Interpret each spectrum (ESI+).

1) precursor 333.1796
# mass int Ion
1 70.0654 46 C4H8N+
2 72.0811 16
3 84.0809 69 C5H10N+
4 86.0965 31
5 116.0706 35
6 119.0730 95
7 120.0813 16
8 129.1022 28
9 172.1121 60 C12H14N+
10 173.1284 17
11 190.1227 999 C12H16NO+
12 191.1260 55
13 273.1304 19
14 333.1841 138 precursor
Interpretation: C18H25N2O4+; most likely C18H24N2O4 as [M+H]+. No structure assigned. Likely class: Carboxylic acids and derivatives. Eluted at 2.6 min.

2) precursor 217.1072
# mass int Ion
1 55.0547 79 C4H7+
2 83.0492 182 C5H7O+
3 85.0648 36
4 87.0441 25
5 89.0233 31
6 89.0597 140 C4H9O2+
7 101.0597 167 C5H9O2+
8 111.0440 700 C6H7O2+
9 127.0753 55 C7H11O2+
10 129.0546 198 C6H9O3+
11 129.1021 127
12 155.0702 999 C8H11O3+
13 156.0736 44
14 171.1127 133
15 173.0808 851 C8H13O4+
16 174.0841 32
17 199.0964 85 C10H15O4+
18 217.1071 607 precursor
Interpretation: Formula only (level 4): ion C10H17O5+; adduct uncertain. Eluted at 2.6 min.

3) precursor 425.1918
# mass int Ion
1 70.0654 144 C4H8N+
2 91.0542 74 C7H7+
3 114.0549 90 C5H8NO2+
4 116.0706 579 C5H10NO2+
5 120.0807 298 C8H10N+
6 171.0804 100 C12H11O+
7 198.0913 243 C13H12NO+
8 228.1020 103 C14H14NO2+
9 244.0967 117 C14H14NO3+
10 246.1123 147 C14H16NO3+
11 247.1198 73
12 263.1387 330 C14H19N2O3+
13 264.1224 537 C14H18NO4+
14 341.1497 936 C19H21N2O4+
15 342.1529 83
16 389.1708 999 C20H25N2O6+
17 390.1738 92
18 407.1811 191 C20H27N2O7+
Interpretation: C20H29N2O8+; most likely C20H28N2O8 as [M+H]+. No structure assigned. Likely class: Carboxylic acids and derivatives. Eluted at 2.3 min.
Structure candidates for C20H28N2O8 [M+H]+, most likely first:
  O=C(CNC(Cc1ccccc1)C(=O)N1CCCC1C(=O)O)C(O)C(O)C(O)CO (in silico), p=0.13
  O=C(O)C1CCCN1C(=O)C(Cc1ccccc1)NCC1(O)OC(CO)C(O)C1O (in silico), p=0.04
  other, p=0.83

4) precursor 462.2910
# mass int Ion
1 57.0340 64 C3H5O+
2 70.0654 73
3 75.0443 52 C3H7O2+
4 86.0965 78
5 87.0442 257 C4H7O2+
6 89.0598 999 C4H9O2+
7 101.0598 127 C5H9O2+
8 103.0390 92 C4H7O3+
9 111.0917 147
10 116.0706 159
11 119.0704 60 C5H11O3+
12 121.0648 112 C8H9O+
13 131.0704 55 C6H11O3+
14 133.0859 654
15 177.1123 160 C8H17O4+
16 231.1493 855
17 232.1527 233
18 445.2652 90 C19H41O11+
Interpretation: C19H44NO11+; most likely C19H40O11 as [M+NH4]+. No structure assigned. Eluted at 2.5 min.

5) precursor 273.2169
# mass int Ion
1 69.0702 86 C5H9+
2 70.0654 24
3 72.0811 15
4 84.0809 40 C5H10N+
5 86.0965 999 C5H12N+
6 87.0997 25
7 97.1012 23
8 103.1230 49 C5H15N2+
9 107.0855 13
10 124.1123 16
11 125.0961 28
12 152.1071 29
13 170.1176 82 C9H16NO2+
14 237.1962 194 C14H25N2O+
15 238.1797 81 C14H24NO2+
16 255.2065 98 C14H27N2O2+
17 256.1891 31
18 273.2170 905 precursor
Interpretation: C14H29N2O3+; most likely C14H28N2O3 as [M+H]+. No structure assigned. Likely class: Fatty Acyls. Eluted at 2.6 min.
Structure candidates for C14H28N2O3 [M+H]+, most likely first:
  NCCCCCNC(=O)CCCCCCCC(=O)O (in silico), p=0.20
  other, p=0.80

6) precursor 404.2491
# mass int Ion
1 59.0496 25
2 69.0338 26
3 72.0810 49 C4H10N+
4 73.0286 43 C3H5O2+
5 73.0650 32
6 86.0965 34
7 87.0441 999 C4H7O2+
8 88.0473 20
9 89.0597 180 C4H9O2+
10 95.0491 34
11 113.0596 104 C6H9O2+
12 117.0909 26
13 131.0702 137 C6H11O3+
14 133.0859 105
15 157.0860 37
16 175.0965 90 C8H15O4+
17 219.1232 21
18 351.2013 31
Interpretation: Composition C16H38NO10+; not identified further. Another ion of the same compound would help confirm this. Eluted at 2.3 min.

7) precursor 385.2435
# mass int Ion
1 59.0496 92 C3H7O+
2 70.0655 845 C4H8N+
3 72.0811 124 C4H10N+
4 86.0966 569 C5H12N+
5 87.0442 79 C4H7O2+
6 89.0598 195
7 98.0965 45 C6H12N+
8 103.0390 90 C4H7O3+
9 103.0755 65 C5H11O2+
10 112.1121 130 C7H14N+
11 116.0707 236 C5H10NO2+
12 129.1023 108 C6H13N2O+
13 133.0861 94
14 143.1179 170 C7H15N2O+
15 157.0974 63 C7H13N2O2+
16 215.1393 999 C10H19N2O3+
17 216.1424 45
18 229.1553 56 C11H21N2O3+
Interpretation: C18H33N4O5+; most likely C18H32N4O5 as [M+H]+. No structure assigned. Likely class: Polypeptides. Eluted at 2.8 min.
Structure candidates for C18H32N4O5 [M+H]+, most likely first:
  CCC(C)C(NC(=O)CN)C(=O)N1CCCC1C(=O)NC(C(=O)O)C(C)C (in silico), p=0.13
  CC(C)CC(NC(=O)CN)C(=O)N1CCCC1C(=O)NC(C(=O)O)C(C)C (in silico), p=0.05
  other, p=0.82

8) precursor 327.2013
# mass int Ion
1 59.0496 16
2 70.0654 66
3 86.0965 21
4 87.0441 42 C4H7O2+
5 89.0598 999 C4H9O2+
6 90.0630 15
7 103.0390 15
8 103.0754 25
9 107.0704 23
10 117.0546 24
11 133.0859 489
12 169.1335 33
13 177.1122 89 C8H17O4+
14 182.0496 215
15 208.0289 293
16 209.0322 15
17 215.1393 27
18 327.2006 45 precursor
Interpretation: C14H30O8, seen as [M+H]+; assigned to heptaethylene glycol, OCCOCCOCCOCCOCCOCCOCCO. Likely class: Organooxygen compounds. Eluted at 2.4 min.
Structure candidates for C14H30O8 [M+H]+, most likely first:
  heptaethylene glycol, OCCOCCOCCOCCOCCOCCOCCO, p=0.94
  other, p=0.06

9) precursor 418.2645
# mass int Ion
1 57.0339 78 C3H5O+
2 72.0810 125
3 75.0443 53 C3H7O2+
4 86.0965 117
5 87.0441 167 C4H7O2+
6 89.0597 999 C4H9O2+
7 101.0597 144 C5H9O2+
8 103.0390 56 C4H7O3+
9 107.0702 38
10 119.0703 78 C5H11O3+
11 131.0702 35
12 133.0859 608
13 145.0858 33
14 163.0965 47 C7H15O4+
15 173.1285 54
16 177.1121 154 C8H17O4+
17 201.1234 35
18 401.2380 152 C17H37O10+
Interpretation: C17H40NO10+; most likely C17H36O10 as [M+NH4]+. No structure assigned. Eluted at 2.3 min.

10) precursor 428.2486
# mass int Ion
1 69.0338 248 C4H5O+
2 73.0286 54 C3H5O2+
3 83.0493 151 C5H7O+
4 87.0441 543 C4H7O2+
5 89.0597 999 C4H9O2+
6 99.0440 431 C5H7O2+
7 107.0702 69 C4H11O3+
8 111.0440 407 C6H7O2+
9 125.0597 118 C7H9O2+
10 129.0546 69 C6H9O3+
11 131.0702 139 C6H11O3+
12 133.0859 411
13 155.0702 238 C8H11O3+
14 177.1121 75 C8H17O4+
15 199.0963 63 C10H15O4+
16 261.1328 121
17 267.1676 57
18 411.2225 450 C18H35O10+
Interpretation: C18H38NO10+; most likely C18H34O10 as [M+NH4]+. No structure assigned. Eluted at 2.4 min.

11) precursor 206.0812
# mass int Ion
1 86.0965 39
2 97.0760 31
3 118.0652 923 C8H8N+
4 119.0687 32
5 130.0652 667 C9H8N+ indolylmethyl (quinolinium)
6 131.0725 32
7 132.0809 204 C9H10N+
8 142.0653 31 C10H8N+
9 144.0809 163 C10H10N+
10 146.0601 745 C9H8NO+
11 147.0638 31
12 160.0759 972 C10H10NO+
13 161.0789 39
14 170.0601 385 C11H8NO+
15 171.0634 20
16 188.0707 999 C11H10NO2+
17 189.0741 51
18 206.0813 512 precursor
Interpretation: [M+H]+ of Indolelactic acid (C11H11NO3); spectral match. O=C(O)C(O)Cc1c[nH]c2ccccc12. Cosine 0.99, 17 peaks. Eluted at 2.7 min.

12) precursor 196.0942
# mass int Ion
1 70.0654 137 C4H8N+
2 84.0809 175 C5H10N+
3 86.0965 244 C5H12N+
4 89.0597 999 C4H9O2+
5 90.0629 69
6 107.0704 60 C4H11O3+
7 111.0916 125
8 120.0808 99 C8H10N+
9 126.0439 98
10 133.0859 210
11 136.0757 112 C8H10NO+
12 139.0515 220
13 146.0412 290
14 150.0913 124
15 159.0493 91
16 168.0544 940
17 168.1012 88
18 196.0946 681 precursor
Interpretation: C8H15NNaO3+; most likely C8H15NO3 as [M+Na]+. No structure assigned. Another ion of the same compound would help confirm this. Eluted at 2.2 min.

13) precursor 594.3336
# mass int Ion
1 73.0651 13
2 87.0442 56 C4H7O2+
3 89.0598 999 C4H9O2+
4 90.0630 19
5 107.0703 20
6 131.0704 21
7 133.0860 666
8 134.0894 18
9 177.1122 175 C8H17O4+
10 221.1386 32
11 239.1492 12
12 283.1748 19
13 327.2012 21
14 371.2279 14
15 415.2541 207 C18H39O10+
16 416.2570 16
17 447.3472 18
Interpretation: C24H52NO15+; most likely C24H48O15 as [M+NH4]+. No structure assigned. Likely class: Organooxygen compounds. Eluted at 2.5 min.
Structure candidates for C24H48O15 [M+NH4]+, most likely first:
  OCCOCCOCCOCCOCCOCCOCCOCCOCCOC1OC(CO)C(O)C(O)C1O (in silico), p=0.21
  other, p=0.79

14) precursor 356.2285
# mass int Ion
1 59.0496 102 C3H7O+
2 70.0655 85
3 72.0810 27
4 86.0965 71
5 87.0442 999 C4H7O2+
6 89.0598 817 C4H9O2+
7 103.0754 98 C5H11O2+
8 131.0704 351 C6H11O3+
9 133.0860 416
10 147.1018 24
11 163.0966 47 C7H15O4+
12 164.1075 27
13 175.0966 175 C8H15O4+
14 177.1122 115 C8H17O4+
15 219.1228 35
16 253.1647 31
17 339.2017 42 C15H31O8+
18 356.2283 235 precursor
Interpretation: C15H34NO8+; most likely C15H30O8 as [M+NH4]+. No structure assigned. Eluted at 2.8 min.
Structure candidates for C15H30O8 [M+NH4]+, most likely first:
  COCCOCCOCCOCCOCCOCCC(=O)OC, p=0.40
  COCCOCCOCCOCCOCCOCCOCC=O, p=0.04
  other, p=0.56

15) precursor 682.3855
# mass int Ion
1 70.0654 11
2 73.0651 14
3 87.0442 88 C4H7O2+
4 89.0598 999 C4H9O2+
5 90.0631 16
6 107.0704 14
7 117.0909 11
8 131.0705 36
9 133.0860 618
10 134.0893 14
11 175.0964 14
12 177.1122 160 C8H17O4+
13 221.1388 27
14 283.1746 16
15 447.3479 16
16 503.3064 74 C22H47O12+
Interpretation: C28H60NO17+; most likely C28H56O17 as [M+NH4]+. No structure assigned. Likely class: Organooxygen compounds. Eluted at 2.7 min.
Structure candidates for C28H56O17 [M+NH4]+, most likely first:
  OCCOCCOCCOCCOCCOCCOCCOCCOCCOCCOCCOC1OC(CO)C(O)C(O)C1O (in silico), p=0.16
  other, p=0.84

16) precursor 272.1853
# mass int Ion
1 58.0656 999 C3H8N+
2 59.0689 16
3 70.0654 77
4 72.0810 84
5 81.0700 94 C6H9+
6 84.0809 121 C5H10N+
7 86.0965 109
8 95.0856 22 C7H11+
9 115.0389 61 C5H7O3+
10 115.0753 17 C6H11O2+
11 116.0706 23
12 121.0648 24
13 123.1168 287 C9H15+
14 129.1021 28
15 133.0496 18
16 140.1433 100 C9H18N+
17 172.1332 21
18 272.1854 894 precursor
Interpretation: Level 3: related to the [M+H]+ ion of 2,2,6,6-Tetramethyl-4-piperidinyl methacrylate, C=C(C)C(=O)OC1CC(C)(C)NC(C)(C)C1, with +CH2O2 (+46.0055 Da). 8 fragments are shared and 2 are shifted. Formula C14H25NO4, [M+H]+. The link is tentative. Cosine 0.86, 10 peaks. Eluted at 2.3 min.

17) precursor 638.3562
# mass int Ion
1 70.0654 74
2 85.0287 18
3 86.0965 30
4 87.0442 70 C4H7O2+
5 89.0598 999 C4H9O2+
6 90.0631 18
7 107.0705 17
8 110.0713 29
9 116.0708 37
10 126.0551 16
11 129.1022 37
12 133.0860 590
13 177.1123 160 C8H17O4+
14 221.1377 16
15 225.1597 182
16 227.1036 90
17 431.6832 29
18 459.2808 108 C20H43O11+
Interpretation: C26H56NO16+; most likely C26H52O16 as [M+NH4]+. No structure assigned. Likely class: Organooxygen compounds. Eluted at 2.6 min.
Structure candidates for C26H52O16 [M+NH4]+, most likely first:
  OCCOCCOCCOCCOCCOCCOCCOCCOCCOCCOC1OC(CO)C(O)C(O)C1O (in silico), p=0.18
  OCCOCCOCCOCCOCCOCCOCCOCCOCCOCCOCC1OC(O)C(O)C(O)C1O, p=0.04
  other, p=0.78

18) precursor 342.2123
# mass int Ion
1 59.0495 55 C3H7O+
2 70.0654 83
3 86.0965 217
4 87.0440 138 C4H7O2+
5 89.0597 746 C4H9O2+
6 103.0753 103 C5H11O2+
7 116.0706 169
8 128.1069 62
9 133.0859 562
10 147.1016 42 C7H15O3+
11 151.0965 47 C6H15O4+
12 177.1121 95 C8H17O4+
13 199.1440 39
14 199.1804 70
15 239.1488 999 C10H23O6+
16 240.1523 54
17 281.1491 97
18 297.1899 92 C13H29O7+
Interpretation: Composition C14H32NO8+; not identified further. Eluted at 2.4 min.

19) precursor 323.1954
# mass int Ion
1 70.0654 97 C4H8N+
2 72.0811 74 C4H10N+
3 81.0336 185 C5H5O+
4 86.0965 112 C5H12N+
5 96.0444 74 C5H6NO+
6 107.0854 34
7 108.0443 131 C6H6NO+
8 117.0697 86 C9H9+
9 120.0808 38
10 122.0600 55 C7H8NO+
11 135.0804 186 C9H11O+
12 141.1020 33
13 164.1071 999 C10H14NO+
14 165.1108 38
15 167.1066 47 C10H15O2+
16 210.1124 214 C11H16NO3+
17 277.1905 115 C16H25N2O2+
18 323.1960 750 precursor
Interpretation: Composition C17H27N2O4+; not identified further. Eluted at 2.4 min.

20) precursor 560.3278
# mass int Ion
1 69.0338 135 C4H5O+
2 73.0286 47 C3H5O2+
3 83.0492 78 C5H7O+
4 87.0441 376 C4H7O2+
5 89.0598 999 C4H9O2+
6 99.0441 392 C5H7O2+
7 111.0441 187 C6H7O2+
8 125.0597 96 C7H9O2+
9 131.0703 52 C6H11O3+
10 133.0859 539
11 151.0965 47 C6H15O4+
12 155.0703 220 C8H11O3+
13 173.0809 80 C8H13O4+
14 177.1122 117 C8H17O4+
15 195.1226 43 C8H19O5+
16 199.0961 47 C10H15O4+
17 305.1588 44 C14H25O7+
18 543.3010 75 C24H47O13+
Interpretation: C24H50NO13+; most likely C24H46O13 as [M+NH4]+. No structure assigned. Eluted at 2.8 min.

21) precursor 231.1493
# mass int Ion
1 91.0542 8
2 93.0699 26 C7H9+
3 103.0541 11
4 111.0917 541 C6H11N2+
5 112.0951 14
6 121.0648 476 C8H9O+
7 122.0681 16
8 231.1493 999 precursor
Interpretation: Composition C14H19N2O+; not identified further. Eluted at 2.5 min.

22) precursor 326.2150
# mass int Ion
1 70.0655 15
2 73.0287 73 C3H5O2+
3 73.0651 12
4 86.0966 15
5 87.0442 83 C4H7O2+
6 89.0598 999 C4H9O2+
7 107.0703 19
8 115.0754 284 C6H11O2+
9 131.0704 17
10 133.0860 582
11 134.0892 12
12 159.1016 15
13 177.1123 100 C8H17O4+
14 221.1386 19
15 239.1495 12
16 280.1665 13
17 309.1895 16
18 326.2168 192 precursor
Interpretation: C14H32NO7+; most likely C14H28O7 as [M+NH4]+. No structure assigned. Eluted at 2.6 min.
Structure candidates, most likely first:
  21-Crown-7, C1COCCOCCOCCOCCOCCOCCO1 as [M+NH4]+, p=0.45
  C=COCCOCCOCCOCCOCCOCCO as [M+NH4]+, p=0.12
  2-methyl-1,3,6,9,12,15,18-heptaoxacycloicosane, CC1OCCOCCOCCOCCOCCOCCO1 as [M+NH4]+, p=0.07
  NCCOCCOCCOCCOCCOCCOCCO as [M+H]+, p=0.03
  other, p=0.33

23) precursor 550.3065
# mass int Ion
1 73.0651 12
2 87.0441 38
3 89.0597 999 C4H9O2+
4 90.0631 19
5 107.0704 18
6 131.0704 16
7 133.0859 655
8 134.0893 17
9 138.0550 11
10 177.1122 202 C8H17O4+
11 221.1385 26
12 239.1491 13
13 283.1750 32
14 327.2015 23
15 371.2278 342 C16H35O9+
16 372.2312 29
17 447.3474 17
Interpretation: C22H48NO14+; most likely C22H44O14 as [M+NH4]+. No structure assigned. Likely class: Organooxygen compounds. Eluted at 2.3 min.
Structure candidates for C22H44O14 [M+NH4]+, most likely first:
  OCCOCCOCCOCCOCCOCCOCCOCCOC1OC(CO)C(O)C(O)C1O (in silico), p=0.20
  other, p=0.80

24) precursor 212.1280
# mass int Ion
1 69.0703 14
2 70.0654 64 C4H8N+
3 84.0809 43 C5H10N+
4 86.0965 126 C5H12N+
5 87.0441 28
6 96.0809 15
7 98.0601 24
8 114.0549 17
9 124.0758 999 C7H10NO+
10 125.0791 41
11 126.0913 57 C7H12NO+
12 138.0914 123 C8H12NO+
13 148.1123 14
14 166.0863 35
15 166.1229 43 C10H16NO+
16 176.1071 35
17 194.1176 65 C11H16NO2+
18 212.1284 152 precursor
Interpretation: Composition C11H18NO3+; not identified further. Eluted at 2.6 min.

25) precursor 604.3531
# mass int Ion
1 69.0338 69 C4H5O+
2 70.0655 60
3 73.0287 47 C3H5O2+
4 83.0495 52 C5H7O+
5 86.0966 332
6 87.0442 169 C4H7O2+
7 89.0598 999 C4H9O2+
8 99.0441 187 C5H7O2+
9 103.1230 223
10 111.0442 98 C6H7O2+
11 128.1071 106
12 129.0548 82 C6H9O3+
13 133.0860 614
14 155.0703 95 C8H11O3+
15 173.0807 108 C8H13O4+
16 177.1122 118 C8H17O4+
17 271.1303 58
18 321.1805 44
Interpretation: Composition C26H54NO14+; not identified further. Eluted at 2.8 min.

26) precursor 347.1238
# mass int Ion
1 121.0649 540 C8H9O+
2 138.0550 147 C7H8NO2+
3 164.0707 128 C9H10NO2+
4 166.0501 154 C8H8NO3+
5 167.0816 583 C8H11N2O2+
6 182.0811 151 C9H12NO3+
7 188.1282 106
8 208.0605 113 C10H10NO4+
9 226.0867 173 C14H12NO2+
10 241.0972 214 C14H13N2O2+
11 256.0968 102 C15H14NO3+
12 268.0966 168 C16H14NO3+
13 269.0921 142 C15H13N2O3+
14 284.0911 214 C16H14NO4+
15 287.1025 260 C15H15N2O4+
16 287.1384 905
17 301.1179 244 C16H17N2O4+
18 347.1235 999 precursor
Interpretation: C17H19N2O6+; most likely C17H18N2O6 as [M+H]+. No structure assigned. Eluted at 2.5 min.
Structure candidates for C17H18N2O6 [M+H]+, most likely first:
  Miraxanthin V, O=C(O)C1=CC(=CC=NCCc2ccc(O)c(O)c2)CC(C(=O)O)N1, p=0.21
  O=Cc1cc(CCC(=O)O)c(Cc2[nH]c(C=O)cc2CCC(=O)O)[nH]1, p=0.05
  other, p=0.74

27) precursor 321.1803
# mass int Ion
1 70.0654 160 C4H8N+
2 72.0810 81 C4H10N+
3 84.0810 38 C5H10N+
4 86.0965 184 C5H12N+
5 93.0701 21 C7H9+
6 116.0706 94 C5H10NO2+
7 121.0648 231 C8H9O+
8 124.0757 27 C7H10NO+
9 127.0865 31 C6H11N2O+
10 143.1179 68 C7H15N2O+
11 144.0443 37 C9H6NO+
12 150.0585 33
13 183.1129 38 C9H15N2O2+
14 201.1235 229 C9H17N2O3+
15 228.1023 26 C14H14NO2+
16 267.1112 22
17 285.1229 29
18 321.1805 999 precursor
Interpretation: Best ion formula, uncertain: C17H25N2O4+. Eluted at 2.2 min.

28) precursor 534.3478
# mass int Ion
1 59.0495 19
2 87.0441 171 C4H7O2+
3 89.0598 999 C4H9O2+
4 90.0630 22
5 103.0390 373 C4H7O3+
6 103.0754 16
7 107.0703 19
8 131.0703 58 C6H11O3+
9 133.0860 627
10 134.0892 24
11 147.0653 41 C6H11O4+
12 175.0965 27
13 177.1122 150 C8H17O4+
14 191.0915 37
15 221.1387 18
16 235.1177 19
17 447.3474 19
18 503.3069 25
Interpretation: C23H52NO12+; most likely C23H48O12 as [M+NH4]+. No structure assigned. Likely class: Organooxygen compounds. Eluted at 2.8 min.
Structure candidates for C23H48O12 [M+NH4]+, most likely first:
  COCCOCCOCCOCCOCCOCCOCCOCCOCCOCCOCCO, p=0.43
  CC(O)COCCOCCOCCOCCOCCOCCOCCOCCOCCOCCO, p=0.04
  other, p=0.53

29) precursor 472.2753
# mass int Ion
1 69.0338 164 C4H5O+
2 73.0287 72 C3H5O2+
3 83.0493 100 C5H7O+
4 87.0441 293 C4H7O2+
5 89.0597 999 C4H9O2+
6 95.0491 51 C6H7O+
7 99.0440 423 C5H7O2+
8 107.0703 57 C4H11O3+
9 111.0440 235 C6H7O2+
10 125.0598 99 C7H9O2+
11 129.0546 70 C6H9O3+
12 131.0703 53 C6H11O3+
13 133.0859 474
14 155.0703 242 C8H11O3+
15 177.1122 89 C8H17O4+
16 217.1072 69 C10H17O5+
17 261.1330 128
18 455.2488 142 C20H39O11+
Interpretation: C20H42NO11+; most likely C20H38O11 as [M+NH4]+. No structure assigned. Eluted at 2.5 min.
Structure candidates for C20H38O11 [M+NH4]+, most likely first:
  OCCOCCOCCOCCOC1COC2C(OCCOCCOCCO)COC12 (in silico), p=0.12
  OCCOCCOCCOCCOC=COC=COCCOCCOCCOCCO (in silico), p=0.03
  other, p=0.85

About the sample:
Organism: Homo sapiens
Mass spectrometer: Q Exactive
Study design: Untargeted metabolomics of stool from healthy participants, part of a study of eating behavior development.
Extract: ethanol-water (9:1)
Material: stool
Clinical group: healthy
Method: C18 RP-UHPLC, Q Exactive, positive mode
Data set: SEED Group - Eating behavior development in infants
